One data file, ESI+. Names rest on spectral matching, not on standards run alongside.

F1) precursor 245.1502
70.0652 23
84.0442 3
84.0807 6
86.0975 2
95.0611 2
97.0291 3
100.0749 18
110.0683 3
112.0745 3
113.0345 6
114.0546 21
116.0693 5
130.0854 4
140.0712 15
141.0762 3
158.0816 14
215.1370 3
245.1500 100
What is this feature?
Likely formula C11H21N2O4 ([M]+, ion C11H21N2O4+). Class: Carboxylic acids and derivatives. It comes off at 0.3 min.
Annotated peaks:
245.1500 = C11H21N2O4+ precursor
158.0816 = C7H12NO3+
140.0712 = C7H10NO2+
130.0854 = C6H12NO2+
114.0546 = C5H8NO2+
113.0345 = C4H5N2O2+
100.0749 = C5H10NO+
97.0291 = C5H5O2+
95.0611 = C5H7N2+
84.0807 = C5H10N+
84.0442 = C4H6NO+
70.0652 = C4H8N+
Candidates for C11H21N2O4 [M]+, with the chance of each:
C[N+](C)(C)C(CO)C(=O)N1CCCC1C(=O)O (in silico) 0.18
something else 0.82

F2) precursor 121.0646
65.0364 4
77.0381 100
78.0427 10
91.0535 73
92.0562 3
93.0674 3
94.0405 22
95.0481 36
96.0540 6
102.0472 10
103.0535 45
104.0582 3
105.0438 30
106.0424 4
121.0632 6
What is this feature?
The ion is C8H9O+. It comes off at 0.3 min.
Annotated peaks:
103.0535 = C8H7+
94.0405 = C6H6O+•
91.0535 = C7H7+
77.0381 = C6H5+

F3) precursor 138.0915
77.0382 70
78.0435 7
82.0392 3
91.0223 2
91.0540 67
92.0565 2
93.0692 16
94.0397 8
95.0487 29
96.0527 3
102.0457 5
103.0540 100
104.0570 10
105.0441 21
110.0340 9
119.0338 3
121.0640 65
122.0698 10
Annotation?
Putatively Tyramine (C8H11NO, [M+H]+): NCCc1ccc(O)cc1 The isomer m-Tyramine (NCCc1cccc(O)c1) fits about as well. (Benzene and substituted derivatives). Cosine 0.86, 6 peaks. It comes off at 0.4 min.
Annotated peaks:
121.0640 = C8H9O+
103.0540 = C8H7+
95.0487 = C6H7O+
93.0692 = C7H9+
91.0540 = C7H7+
77.0382 = C6H5+

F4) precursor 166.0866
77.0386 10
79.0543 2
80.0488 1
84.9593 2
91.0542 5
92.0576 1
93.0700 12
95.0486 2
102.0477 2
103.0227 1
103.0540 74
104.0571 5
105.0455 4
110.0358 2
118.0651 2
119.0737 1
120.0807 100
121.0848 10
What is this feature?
Neutral formula C9H11NO2 ([M+H]+); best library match Phenylalanine, SMILES NC(Cc1ccccc1)C(=O)O. Class: Organic acids and derivatives / Carboxylic acids and derivatives. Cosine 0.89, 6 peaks. It comes off at 0.5 min.
Annotated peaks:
120.0807 = C8H10N+ phenylalanine immonium
118.0651 = C8H8N+
103.0540 = C8H7+
95.0486 = C6H7O+
93.0700 = C7H9+ (*Cc1ccccc1)
91.0542 = C7H7+ benzyl/tropylium
79.0543 = C6H7+ (*c1ccccc1)

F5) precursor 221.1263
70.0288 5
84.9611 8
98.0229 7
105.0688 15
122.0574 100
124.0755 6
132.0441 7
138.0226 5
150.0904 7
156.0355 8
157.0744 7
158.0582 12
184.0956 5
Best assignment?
The ion is C10H18N2NaO2+. It comes off at 0.5 min.
Annotated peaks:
150.0904 = C9H12NO+
124.0755 = C7H10NO+
122.0574 = C5H9NNaO+
98.0229 = C4H4NO2+
70.0288 = C3H4NO+

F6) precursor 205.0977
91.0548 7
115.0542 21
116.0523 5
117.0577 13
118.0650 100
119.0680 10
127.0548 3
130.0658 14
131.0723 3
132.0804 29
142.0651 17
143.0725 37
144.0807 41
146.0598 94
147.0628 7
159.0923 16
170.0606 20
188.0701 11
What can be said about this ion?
[M+H]+, C11H12N2O2, NC(Cc1c[nH]c2ccccc12)C(=O)O, Tryptophan [level 2]. Compound class: Organoheterocyclic compounds > Indoles and derivatives. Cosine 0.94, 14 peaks. It comes off at 0.9 min.
Annotated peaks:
188.0701 = C11H10NO2+
170.0606 = C11H8NO+
159.0923 = C10H11N2+ tryptophan immonium
146.0598 = C9H8NO+
144.0807 = C10H10N+
143.0725 = C10H9N+•
142.0651 = C10H8N+
132.0804 = C9H10N+ (*Cc1c[nH]c2ccccc12)
130.0658 = C9H8N+ indolylmethyl (quinolinium)
127.0548 = C10H7+
118.0650 = C8H8N+ (*c1c[nH]c2ccccc12)
117.0577 = C8H7N+•
115.0542 = C9H7+
91.0548 = C7H7+

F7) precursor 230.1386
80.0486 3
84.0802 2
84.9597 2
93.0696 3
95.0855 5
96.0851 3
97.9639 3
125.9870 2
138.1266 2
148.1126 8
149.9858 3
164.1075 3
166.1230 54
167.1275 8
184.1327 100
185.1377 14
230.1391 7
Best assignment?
Likely formula C11H19NO4 ([M+H]+, ion C11H20NO4+). Class: Carboxylic acids and derivatives. It comes off at 0.9 min.
Annotated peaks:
230.1391 = C11H20NO4+ precursor
184.1327 = C10H18NO2+
166.1230 = C10H16NO+
148.1126 = C10H14N+
95.0855 = C7H11+

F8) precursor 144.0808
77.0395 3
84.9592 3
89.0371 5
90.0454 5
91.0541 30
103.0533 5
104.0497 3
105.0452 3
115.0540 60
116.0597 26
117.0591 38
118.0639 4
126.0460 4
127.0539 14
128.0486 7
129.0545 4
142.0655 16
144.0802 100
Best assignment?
The ion is C10H10N+. Class: Indoles and derivatives. It comes off at 1.2 min.
Annotated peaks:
144.0802 = C10H10N+ precursor
128.0486 = C9H6N+
127.0539 = C10H7+
115.0540 = C9H7+
104.0497 = C7H6N+
103.0533 = C8H7+
91.0541 = C7H7+
77.0395 = C6H5+

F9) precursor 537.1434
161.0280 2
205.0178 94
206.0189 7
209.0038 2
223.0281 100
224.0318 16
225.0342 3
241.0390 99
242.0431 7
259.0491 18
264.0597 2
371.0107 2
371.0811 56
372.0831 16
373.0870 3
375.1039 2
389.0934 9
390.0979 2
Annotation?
Unassigned. It comes off at 2.6 min.

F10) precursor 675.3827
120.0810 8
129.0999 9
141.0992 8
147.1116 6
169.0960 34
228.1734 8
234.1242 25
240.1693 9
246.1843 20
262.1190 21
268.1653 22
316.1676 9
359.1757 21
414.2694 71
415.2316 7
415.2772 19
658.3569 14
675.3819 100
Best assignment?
Likely formula C32H50N8O8 ([M+H]+, ion C32H51N8O8+). Class: Carboxylic acids and derivatives. It comes off at 2.7 min.
Annotated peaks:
675.3819 = C32H51N8O8+ precursor
658.3569 = C32H48N7O8+
359.1757 = C23H23N2O2+
268.1653 = C13H22N3O3+
262.1190 = C13H16N3O3+
246.1843 = C16H24NO+
240.1693 = C10H20N6O+•
234.1242 = C12H16N3O2+
169.0960 = C6H11N5O+•
120.0810 = C8H10N+
Candidates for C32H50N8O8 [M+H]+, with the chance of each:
CC(NC(=O)C1CCCN1C(=O)C(Cc1ccccc1)NC(=O)C(N)CC(N)=O)C(=O)NC(C(=O)NC(CCCCN)C(=O)O)C(C)C (in silico) 0.22
something else 0.78

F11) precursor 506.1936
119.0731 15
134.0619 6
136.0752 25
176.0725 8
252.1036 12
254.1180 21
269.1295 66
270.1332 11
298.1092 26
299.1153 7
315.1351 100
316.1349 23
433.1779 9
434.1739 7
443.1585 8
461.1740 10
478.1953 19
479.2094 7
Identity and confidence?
Likely formula C27H27N3O7 ([M+H]+, ion C27H28N3O7+). Class: Carboxylic acids and derivatives. It comes off at 2.7 min.
Annotated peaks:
478.1953 = C26H28N3O6+
443.1585 = C26H23N2O5+
315.1351 = C17H19N2O4+
298.1092 = C20H14N2O+•
269.1295 = C16H17N2O2+
254.1180 = C16H16NO2+
136.0752 = C8H10NO+
119.0731 = C8H9N+•
Candidates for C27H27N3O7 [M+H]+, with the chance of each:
NC1Cc2ccc(O)c(c2)Oc2ccc(cc2)CC(C(=O)O)NC(=O)C(Cc2ccc(O)cc2)NC1=O (in silico) 0.14
NC1Cc2ccc(cc2)Oc2cc(ccc2O)CC(C(=O)O)N=C(O)C(Cc2ccc(O)cc2)N=C1O (in silico) 0.03
something else 0.83

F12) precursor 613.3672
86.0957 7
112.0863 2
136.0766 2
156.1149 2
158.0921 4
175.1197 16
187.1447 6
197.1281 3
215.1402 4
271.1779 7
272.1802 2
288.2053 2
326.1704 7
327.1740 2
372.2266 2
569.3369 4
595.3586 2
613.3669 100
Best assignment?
Likely formula C27H48N8O8 ([M+H]+, ion C27H49N8O8+). Class: Polypeptides. It comes off at 3.2 min.
Annotated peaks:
613.3669 = C27H49N8O8+ precursor
595.3586 = C27H47N8O7+
326.1704 = C15H24N3O5+
197.1281 = C10H17N2O2+
187.1447 = C9H19N2O2+
175.1197 = C6H15N4O2+
158.0921 = C6H12N3O2+
136.0766 = C8H10NO+
112.0863 = C5H10N3+
86.0957 = C5H12N+

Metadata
Organism or sample type: Acinonyx jubatus
Mass spectrometer: maXis
Treatment: beef-only diet
Method: C18 UHPLC, maXis Q-TOF, positive mode
Material: feces
Extract: 50% methanol
Title: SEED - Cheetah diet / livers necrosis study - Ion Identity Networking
